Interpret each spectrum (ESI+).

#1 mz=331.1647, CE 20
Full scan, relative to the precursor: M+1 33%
166.087	999	C9H12NO2+
120.081	796	C8H10N+
167.090	85
121.084	63
116.071	40	C5H10NO2+
149.059	32
131.050	29
214.093	23
Result: Ion formula C18H23N2O4+; adduct and structure open. (p = 1.00). Retention time: 537 s.

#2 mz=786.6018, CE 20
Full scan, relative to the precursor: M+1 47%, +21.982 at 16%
184.073	999	C5H15NO4P+
786.599	954	C44H85NO8P+ precursor
784.583	625
292.101	169
166.087	135	C9H12NO2+
454.158	125
384.150	114
222.097	87
675.237	80
366.139	72
185.079	71
783.574	70
698.789	68
Result: Lipid: PC 36:2 (C44H84NO8P, [M+H]+). Sum composition; the individual chains are not resolved. Retention time: 541 s.

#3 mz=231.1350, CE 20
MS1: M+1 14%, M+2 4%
116.071	999	C5H10NO2+
70.065	299	C4H8N+
229.154	54
117.074	53
142.087	26
Result: Ion formula C10H19N2O4+; adduct and structure open. (p = 1.00). Retention time: 545 s.

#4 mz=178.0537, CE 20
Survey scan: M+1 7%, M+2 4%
91.021	999	C3H7OS+ (loss of C3H5NO2)
88.040	503	C3H6NO2+ (loss of C3H6OS)
73.011	439	C3H5S+
68.049	294	C4H6N+
88.022	192	C3H6NS+ (loss of C3H6O3)
70.065	148	C4H8N+
116.071	119	C5H10NO2+ (loss of CH2OS)
114.055	118	C5H8NO2+ (loss of CH4OS)
86.990	80	C3H3OS+ (loss of C3H9NO2)
85.029	71	C4H5O2+ (loss of C2H7NOS)
114.038	60	C5H8NS+ (loss of CH2O2 + H2O)
Result: Ion formula C6H12NO3S+; adduct and structure open. Likely class: Carboxylic acids and derivatives. (p = 1.00). Retention time: 551 s.

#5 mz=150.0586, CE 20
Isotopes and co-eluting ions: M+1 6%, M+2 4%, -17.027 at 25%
104.053	999	C4H10NS+ (loss of CH2O2)
133.033	446	C5H9O2S+ (loss of NH3)
102.055	300	C4H8NO2+ (loss of CH4S)
74.023	132	C2H4NO2+ (loss of C3H8S)
87.026	104	C4H7S+ (loss of CH5NO2)
74.060	81	C3H8NO+ (loss of C2H4OS)
150.060	58	C5H12NO2S+ precursor
84.045	50	C4H6NO+ (loss of CH6OS)
105.056	49
106.049	38
134.035	30
85.028	25	C4H5O2+ (loss of CH7NS)
135.029	22
Result: [M+H]+ of Methionine (C5H11NO2S); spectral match. CSCCC(N)C(=O)O. Retention time: 553 s.

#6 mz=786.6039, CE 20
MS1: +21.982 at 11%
786.601	999	C44H85NO8P+ precursor
184.074	985	C5H15NO4P+
784.583	535
783.570	77
185.076	63
209.092	37
Result: Fragments are those of a phosphatidylcholine. Mass fits PC 36:2, C44H84NO8P, as [M+H]+. Retention time: 561 s.

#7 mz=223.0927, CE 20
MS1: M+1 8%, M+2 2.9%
144.066	999	C6H10NO3+ (loss of CH5NO3)
85.028	847	C4H5O2+
97.028	722	C5H5O2+
103.050	426	C3H7N2O2+
98.061	181	C5H8NO+
162.077	159	C6H12NO4+ (loss of CH3NO2)
127.051	149	C5H7N2O2+ (loss of C2H8O4)
126.056	145	C6H8NO2+ (loss of CH7NO4)
84.045	134	C4H6NO+
69.034	134	C4H5O+
114.055	129	C5H8NO2+
96.045	126	C5H6NO+
127.039	111	C6H7O3+ (loss of CH8N2O3)
109.029	98	C6H5O2+
81.033	93	C5H5O+
115.039	92	C5H7O3+
103.039	87	C4H7O3+
99.044	73	C5H7O2+
Result: Ion C7H15N2O6+, likely [M+H]+ of C7H14N2O6; structure open. (p = 0.95). Retention time: 563 s.
Chance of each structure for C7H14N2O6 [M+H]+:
- NC(=O)NC1OC(CO)C(O)C(O)C1O (37%)
- not listed (63%)

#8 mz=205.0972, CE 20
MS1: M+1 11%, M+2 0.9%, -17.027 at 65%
85.028	999	C4H5O2+
146.060	732	C9H8NO+ (loss of C2H5NO)
188.071	716	C11H10NO2+ (loss of NH3)
118.065	548	C8H8N+ (loss of C3H5NO2)
144.081	245	C10H10N+ (loss of CH3NO2)
132.081	168	C9H10N+ (loss of C2H3NO2)
159.092	135	C10H11N2+ (loss of CH2O2)
143.073	125
145.050	92
170.060	87	C11H8NO+ (loss of H2O + NH3)
189.074	82
142.066	80	C10H8N+ (loss of CH5NO2)
130.066	75	C9H8N+ (loss of C2H5NO2)
147.064	65
115.054	58	C9H7+ (loss of C2H6N2O2)
86.032	48
117.070	41	C9H9+ (loss of C2H4N2O2)
119.069	40
Result: Ion formula C11H13N2O2+; adduct and structure open. (p = 0.92). Retention time: 569 s.
Chance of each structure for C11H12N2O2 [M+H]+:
- Tryptophan, NC(Cc1c[nH]c2ccccc12)C(=O)O (22%)
- not listed (78%)

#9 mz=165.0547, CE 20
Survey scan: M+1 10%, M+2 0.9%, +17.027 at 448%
123.045	999	C7H7O2+ (loss of C2H2O)
95.049	696	C6H7O+ (loss of C3H2O2)
119.050	369	C8H7O+ (loss of CH2O2)
91.054	216	C7H7+ (loss of C2H2O3)
105.045	150
163.117	132
120.081	127
124.050	109
77.038	105	C6H5+ (loss of C3H4O3)
147.045	73	C9H7O2+ (loss of H2O)
103.054	64	C8H7+ (loss of CH2O3)
104.044	64
96.053	51
109.065	48	C7H9O+ (loss of C2O2)
103.038	46
121.064	44	C8H9O+ (loss of CO2)
149.046	40
103.096	35
Result: Precursor ion composition C9H9O3+; no structure assigned. Retention time: 569 s.

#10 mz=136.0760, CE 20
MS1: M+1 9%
91.054	999	C7H7+ (loss of CH3NO)
136.077	273	C8H10NO+ precursor
119.050	268	C8H7O+ (loss of NH3)
107.050	186	C7H7O+ (loss of CH3N)
65.038	118	C5H5+ (loss of C3H5NO)
92.058	65
118.066	59	C8H8N+ (loss of H2O)
79.053	23
109.066	22
Result: Ion formula C8H10NO+; adduct and structure open. May be an in-source fragment. (p = 1.00). Retention time: 569 s.

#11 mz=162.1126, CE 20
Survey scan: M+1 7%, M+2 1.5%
162.113	999	C7H16NO3+ precursor
103.039	421	C4H7O3+ (loss of C3H9N)
85.028	224	C4H5O2+ (loss of C3H11NO)
102.091	206	C5H12NO+ (loss of C2H4O2)
123.045	55
95.049	44	C6H7O+ (loss of CH9NO2)
119.050	22
104.042	21
103.095	13
105.045	12
86.031	12
91.055	12
Result: Ion formula C7H16NO3+; adduct and structure open. (p = 1.00). Retention time: 570 s.

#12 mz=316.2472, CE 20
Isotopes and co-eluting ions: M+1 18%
85.028	999	C4H5O2+
114.067	848
316.248	247	C17H34NO4+ precursor
314.232	197
120.081	56	C8H10N+
203.139	54
314.341	46
86.032	45
121.085	40	C5H13O3+
144.103	37
115.070	29
157.087	28
100.076	24
255.159	24
257.174	23
204.123	23
Result: Fragments are those of a acylcarnitine. Mass fits CAR 10:0, C17H33NO4, as [M+H]+. Branching and the place of the chain on the backbone are not determined. Retention time: 570 s.

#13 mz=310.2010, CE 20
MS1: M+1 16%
85.028	999	C4H5O2+
120.081	532	C8H10N+
310.200	411	C17H28NO4+ precursor
132.102	185	C6H14NO2+
86.096	108	C5H12N+
130.061	59
81.070	55	C6H9+
93.070	53	C7H9+
121.101	49	C9H13+
251.127	45	C14H19O4+ (loss of C3H9N)
86.032	39
144.102	28
157.050	27
79.054	26
149.096	25
166.086	24
107.050	21
105.070	20
Result: CAR 10:3, C17H27NO4, [M+H]+; acylcarnitine by its class-specific fragments. Retention time: 571 s.

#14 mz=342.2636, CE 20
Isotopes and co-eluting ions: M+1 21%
85.028	999	C4H5O2+
342.263	445	C19H36NO4+ precursor
229.155	160
340.248	100
112.051	72
144.102	51	C7H14NO2+
137.096	46	C9H13O+
86.032	44
340.175	40
340.391	38
283.190	33
99.044	32
95.086	30
340.356	30
114.067	29
230.157	25
229.118	23
230.245	21
Result: acylcarnitine; CAR 12:1; C19H35NO4; [M+H]+. Retention time: 571 s.

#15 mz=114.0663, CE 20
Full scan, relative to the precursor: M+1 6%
114.066	999	C4H8N3O+ precursor
86.071	165	C3H8N3+ (loss of CO)
72.044	34	C3H6NO+ (loss of CH2N2)
87.074	6
Result: Ion formula C4H8N3O+; adduct and structure open. May be an in-source fragment. (p = 1.00). Retention time: 572 s.

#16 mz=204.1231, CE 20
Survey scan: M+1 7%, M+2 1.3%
85.028	999	C4H5O2+
188.071	194
146.061	190
204.123	163	C9H18NO4+ precursor
100.076	151	C5H10NO+
118.066	133	C8H8N+ (loss of CH10O4)
145.050	85	C6H9O4+ (loss of C3H9N)
144.081	60
86.031	46
132.082	42	C9H10N+ (loss of H8O4)
143.073	38
144.102	30
159.092	26
130.066	21
170.061	21
189.075	21
Result: Ion formula C9H18NO4+; adduct and structure open. (p = 0.99). Retention time: 572 s.

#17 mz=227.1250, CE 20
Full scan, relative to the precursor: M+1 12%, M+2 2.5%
114.066	999	C4H8N3O+
115.070	39
86.071	22
70.065	20
Result: Ion formula C8H15N6O2+; adduct and structure open. (p = 0.99). Retention time: 572 s.

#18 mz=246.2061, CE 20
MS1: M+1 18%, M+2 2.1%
246.206	999	C13H28NO3+ precursor
88.076	243	C4H10NO+
228.196	159	C13H26NO2+ (loss of H2O)
70.065	134	C4H8N+
81.070	126	C6H9+
106.087	117	C4H12NO2+
114.066	75
102.091	72	C5H12NO+
85.028	66	C4H5O2+
67.054	59	C5H7+
124.087	28
229.198	26
184.170	18	C11H22NO+ (loss of C2H6O2)
69.070	17	C5H9+
95.086	16	C7H11+
174.123	14
202.180	13	C11H24NO2+ (loss of C2H4O)
89.079	12
Result: Ion C13H28NO3+, likely [M+H]+ of C13H27NO3; structure open. (p = 0.82). Retention time: 572 s.

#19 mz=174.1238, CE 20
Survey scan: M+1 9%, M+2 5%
174.124	999	C7H16N3O2+ precursor
71.060	663	C3H7N2+
87.044	505	C4H7O2+ (loss of C3H9N3)
114.066	439	C4H8N3O+ (loss of C3H8O)
86.060	165	C4H8NO+ (loss of C3H8N2O)
104.072	117	C4H10NO2+ (loss of C3H6N2)
125.072	72	C6H9N2O+ (loss of CH7NO)
69.033	70	C4H5O+
97.076	67	C5H9N2+ (loss of C2H7NO2)
72.080	64	C4H10N+
88.087	54	C3H10N3+ (loss of C4H6O2)
Result: Ion C7H16N3O2+, likely [M+H]+ of C7H15N3O2; structure open. Likely class: Carboxylic acids and derivatives. (p = 0.96). Retention time: 573 s.

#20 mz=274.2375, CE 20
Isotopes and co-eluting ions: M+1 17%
274.237	999	C15H32NO3+ precursor
162.113	416	C7H16NO3+
88.075	230	C4H10NO+
106.086	165	C4H12NO2+
256.225	147	C15H30NO2+ (loss of H2O)
70.065	66	C4H8N+
95.086	60	C7H11+
85.028	58	C4H5O2+
102.091	56	C5H12NO+
81.069	51	C6H9+
114.067	43
103.038	42	C4H7O3+
69.071	33	C5H9+
76.076	33	C3H10NO+
67.054	32	C5H7+
272.220	31
Result: Ion formula C15H32NO3+; adduct and structure open. (p = 0.92). Retention time: 574 s.

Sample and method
Source: Homo sapiens
MS platform: Bruker Impact II QqTOF
Preparation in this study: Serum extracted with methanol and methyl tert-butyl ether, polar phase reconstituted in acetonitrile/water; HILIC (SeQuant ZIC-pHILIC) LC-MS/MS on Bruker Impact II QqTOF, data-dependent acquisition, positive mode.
Clinical group: decompensated NAFLD-related cirrhosis
Method: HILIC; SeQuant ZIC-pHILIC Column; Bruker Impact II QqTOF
Material: serum
This injection: chromatography: HILIC; SeQuant ZIC-pHILIC Column
Study: Cirrhosis-related metabolomics study
Repository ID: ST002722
